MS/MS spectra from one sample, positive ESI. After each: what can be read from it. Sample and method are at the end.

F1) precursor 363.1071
57.0705:9[C4H9+] 74.0970:93 93.0701:7[C7H9+] 95.0492:9[C6H7O+] 95.0858:7[C7H11+] 107.0491:9[C7H7O+] 107.0854:8[C8H11+] 109.0649:7[C7H9O+] 119.0852:8[C9H11+] 121.0650:13[C8H9O+] 123.0437:7[C7H7O2+] 125.0594:7[C7H9O2+] 135.0440:11[C8H7O2+] 135.0804:8[C9H11O+] 137.0597:13[C8H9O2+] 149.0596:39[C9H9O2+] 150.0650:7 151.0389:100[C8H7O3+] 152.0424:13 153.0544:9[C8H9O3+] 165.0540:8[C9H9O3+] 167.0705:10[C9H11O3+] 177.0552:11[C10H9O3+] 178.0624:42[C10H10O3+•] 196.0727:16[C10H12O4+•] 213.1265:7 283.1693:7 347.1834:9
ID: Ion C18H19O8+, likely [M+H]+ of C18H18O8; structure open. Eluted at 3.2 min.
Ranked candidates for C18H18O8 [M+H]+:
  COc1cc(C(=O)C(CO)Oc2ccc(C(=O)O)cc2OC)ccc1O (in silico) (12%)
  COc1cc(C(=O)O)ccc1OC(C)Oc1ccc(C(=O)O)cc1OC (4%)
  not listed (84%)

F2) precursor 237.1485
69.0705:10[C5H9+] 71.0497:15[C4H7O+] 81.0706:23[C6H9+] 89.0600:14 93.0701:15[C7H9+] 95.0496:37[C6H7O+] 95.0858:17[C7H11+] 99.0442:13[C5H7O2+] 105.0701:15[C8H9+] 107.0859:45[C8H11+] 109.0650:14[C7H9O+] 109.1014:13[C8H13+] 113.0599:14[C6H9O2+] 119.0858:17[C9H11+] 121.1012:20 123.0807:14[C8H11O+] 133.1012:14 145.1008:11 147.1162:14 149.0961:12 159.1165:15 161.0961:13[C11H13O+ loss of C3H8O2] 163.1115:11[C11H15O+ loss of C3H6O2] 177.1274:11[C12H17O+ loss of C2H4O2] 197.0713:25 213.9222:11 219.1380:28[C14H19O2+ loss of H2O] 237.1483:100[C14H21O3+ (precursor)]
ID: Ion C14H21O3+, likely [M+H]+ of C14H20O3; structure open. Eluted at 3.4 min.

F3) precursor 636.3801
73.0290:100[C3H5O2+] 74.0323:4 87.0446:5[C4H7O2+] 89.0602:53[C4H9O2+] 133.0859:19 177.1120:4[C8H17O4+]
ID: Ion C27H58NO15+, likely [M+NH4]+ of C27H54O15; structure open. Eluted at 3.4 min.
Ranked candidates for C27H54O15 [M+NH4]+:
  O=C(O)CCOCCOCCOCCOCCOCCOCCOCCOCCOCCOCCOCCOCCO (16%)
  O=COCCOCCOCCOCCOCCOCCOCCOCCOCCOCCOCCOCCOCCO (in silico) (11%)
  COC(=O)COCCOCCOCCOCCOCCOCCOCCOCCOCCOCCOCCOCCO (7%)
  not listed (66%)

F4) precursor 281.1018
59.0498:10[C3H7O+] 69.0706:7[C5H9+] 71.0496:9[C4H7O+] 74.0971:8 81.0705:12[C6H9+] 93.0702:10[C7H9+] 95.0860:15[C7H11+] 99.0444:7[C5H7O2+] 105.0699:9[C8H9+] 107.0859:10[C8H11+] 109.0649:7[C7H9O+] 109.1014:8[C8H13+] 121.1010:7 123.0807:8[C8H11O+] 131.0856:8 145.1013:8 147.1170:8 161.0961:7[C11H13O+] 171.1161:8 189.0917:13[C12H13O2+ loss of C2H4O4] 195.1168:10 203.0703:17[C12H11O3+ loss of C2H6O3] 207.1008:15 217.0858:100[C13H13O3+ loss of CH2O2 + H2O] 218.0896:13 245.0805:15[C14H13O4+ loss of 2 H2O] 263.0914:34[C14H15O5+ loss of H2O] 264.0942:8
ID: Ion C14H17O6+, likely [M+H]+ of C14H16O6; structure open. Eluted at 3.6 min.

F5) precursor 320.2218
69.0341:19[C4H5O+] 74.0970:100 81.0706:28[C6H9+] 85.0655:23[C5H9O+] 93.0704:21[C7H9+] 95.0494:19[C6H7O+] 95.0859:28[C7H11+] 107.0856:34[C8H11+] 109.0650:22[C7H9O+] 119.0855:20[C9H11+] 121.0652:22[C8H9O+] 121.1017:23 123.0806:20[C8H11O+] 133.1008:24 135.0806:26[C9H11O+] 145.1012:19 147.0804:19[C10H11O+] 149.0961:18 159.0806:18[C11H11O+] 159.1165:24 173.0959:18[C12H13O+] 187.1119:26[C13H15O+] 201.1272:33[C14H17O+] 215.1066:37 218.1846:18 229.1217:49 247.1327:64[C15H19O3+ loss of C4H11N] 303.1578:23
ID: Composition C19H30NO3+; not identified further. Eluted at 3.6 min.

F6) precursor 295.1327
81.0704:5[C6H9+] 93.0703:5[C7H9+] 95.0857:4[C7H11+] 103.0547:11[C8H7+] 105.0701:10[C8H9+] 107.0495:6[C7H7O+] 107.0856:4[C8H11+] 121.0649:12[C8H9O+] 123.0804:7[C8H11O+] 131.0492:30[C9H7O+] 133.0648:63[C9H9O+] 134.0682:7 135.0804:30[C9H11O+] 137.0597:14[C8H9O2+] 145.0649:19[C10H9O+] 145.1012:4 147.0808:7[C10H11O+] 149.0599:4[C9H9O2+] 151.0753:20[C9H11O2+] 157.0646:5[C11H9O+] 163.0752:100[C10H11O2+] 164.0788:13 171.0805:4 175.0753:5[C11H11O2+] 195.1172:4 235.1120:6[C17H15O+ loss of C2H4O2] 263.1064:7[C18H15O2+ loss of CH4O] 295.1338:7[C19H19O3+ (precursor)]
ID: Composition C19H19O3+; not identified further. Eluted at 3.6 min.

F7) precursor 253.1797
55.0548:19[C4H7+] 57.0704:18[C4H9+] 67.0548:27[C5H7+] 71.0499:25[C4H7O+] 79.0549:25[C6H7+] 81.0705:54[C6H9+] 85.0651:25[C5H9O+] 93.0704:52[C7H9+] 95.0493:23[C6H7O+] 95.0859:62[C7H11+] 97.0653:100[C6H9O+] 99.0441:21[C5H7O2+] 105.0702:33[C8H9+] 107.0858:30[C8H11+] 109.1015:24[C8H13+] 111.0806:23[C7H11O+] 119.0857:28[C9H11+] 121.1013:27 123.0809:29[C8H11O+] 131.0853:26 133.1012:30 145.1008:18 157.1007:23 159.1163:22 177.1268:23[C12H17O+ loss of C3H8O2] 211.1112:18 218.2779:25 235.1694:41[C15H23O2+ loss of H2O]
ID: Composition C15H25O3+; not identified further. Eluted at 3.7 min.

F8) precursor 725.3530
121.0650:4 131.0489:7[C9H7O+] 133.0648:20[C9H9O+] 135.0804:3 137.0597:100[C8H9O2+] 138.0631:10 145.0648:4 151.0754:7[C9H11O2+] 163.0753:42[C10H11O2+] 164.0785:5 189.0912:3 203.1063:6[C13H15O2+] 295.1334:5[C19H19O3+] 327.1590:4 375.2147:16
ID: Composition C40H53O12+; not identified further. Eluted at 3.7 min.
Ranked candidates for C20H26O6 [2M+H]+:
  Secoisolariciresinol, COc1cc(CC(CO)C(CO)Cc2ccc(O)c(OC)c2)ccc1O (30%)
  not listed (70%)

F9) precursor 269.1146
69.0705:10[C5H9+] 81.0703:16[C6H9+] 85.0652:11[C5H9O+] 93.0702:9[C7H9+] 95.0859:34[C7H11+] 105.0703:12[C8H9+] 107.0858:9[C8H11+] 109.1009:11[C8H13+] 119.0858:10[C9H11+] 131.0851:15 133.1014:10 143.0857:9[C11H11+] 145.1009:10 147.1168:8 157.1007:11 169.1011:13[C13H13+] 171.1167:13 183.1160:14 187.1113:9[C13H15O+ loss of C2H3NaO2] 195.1166:9[C15H15+ loss of H3NaO3] 197.1317:12 209.1331:10 211.1481:16 213.1278:10 225.1639:17 227.1434:10 239.1036:14[C14H16NaO2+ loss of CH2O] 269.1147:100[C15H18NaO3+ (precursor)]
ID: Composition C15H18NaO3+; not identified further. This ion alone may not settle the call. Eluted at 3.7 min.

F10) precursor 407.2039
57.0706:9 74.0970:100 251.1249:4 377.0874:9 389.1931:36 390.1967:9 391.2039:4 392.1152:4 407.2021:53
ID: Unassigned. Eluted at 3.7 min.

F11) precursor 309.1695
74.0970:49 81.0704:26[C6H9+] 93.0705:22[C7H9+] 95.0496:23[C6H7O+] 95.0858:23[C7H11+] 105.0701:23[C8H9+] 107.0495:100[C7H7O+] 107.0859:35[C8H11+] 109.1015:36[C8H13+] 119.0857:23[C9H11+] 121.0650:28[C8H9O+] 121.1013:20 123.0808:22[C8H11O+] 131.0854:20 135.0802:27[C9H11O+] 137.0599:65[C8H9O2+] 145.0646:28[C10H9O+] 145.1014:23 157.1006:20 171.0802:22 199.1482:34[C15H19+] 217.1594:31[C15H21O+ loss of C2H4O4] 227.1430:76[C16H19O+ loss of CH6O4] 235.1692:82[C15H23O2+ loss of C2H2O3] 245.1535:78[C16H21O2+ loss of CH2O2 + H2O] 263.1641:73[C16H23O3+ loss of CH2O2] 291.1593:34[C17H23O4+ loss of H2O] 309.1671:35[C17H25O5+ (precursor)]
ID: Ion C17H25O5+, likely [M+H]+ of C17H24O5; structure open. Eluted at 3.8 min.
Ranked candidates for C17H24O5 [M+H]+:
  CC1(C(=O)O)CCCC2(C)C1CC(O)C1=CC(=O)CCC12O (19%)
  not listed (81%)

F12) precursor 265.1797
81.0704:49[C6H9+] 85.0653:40[C5H9O+] 93.0703:41[C7H9+] 95.0861:48[C7H11+] 97.0652:33[C6H9O+] 105.0703:38[C8H9+] 107.0496:32[C7H7O+] 107.0860:56[C8H11+] 109.1017:31[C8H13+] 119.0856:40[C9H11+] 121.0651:33[C8H9O+] 131.0856:34 133.0649:26[C9H9O+] 133.1013:61 135.0805:28[C9H11O+] 145.1012:34 147.0807:39[C10H11O+] 159.0806:35 159.1169:37 171.1169:45 173.0960:43 189.1274:44[C13H17O+ loss of C3H8O2] 205.0492:72 211.1478:30[C16H19+ loss of 3 H2O] 229.1588:83[C16H21O+ loss of 2 H2O] 247.0979:27 247.1692:100[C16H23O2+ loss of H2O] 265.1807:45[C16H25O3+ (precursor)]
ID: Composition C16H25O3+; not identified further. Eluted at 3.8 min.
Ranked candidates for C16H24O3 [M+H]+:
  CC(C)(O)C1CC2CC(=O)CC3CC(=O)CC(C1)C32 (6%)
  C=C1OC2CC(C)(O)C3CCC(C)(O)C3CC2C1=C (4%)
  not listed (90%)

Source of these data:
Source given for the study: environmental samples
Acquired on: Q Exactive HF
Preparation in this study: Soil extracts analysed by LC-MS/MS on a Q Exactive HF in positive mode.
Run details: setting: forest; material: forest soil; method: positive mode LC-MS/MS, Q Exactive HF
Project: Tuebingen Forest Soil Meta-Metabolome
Repository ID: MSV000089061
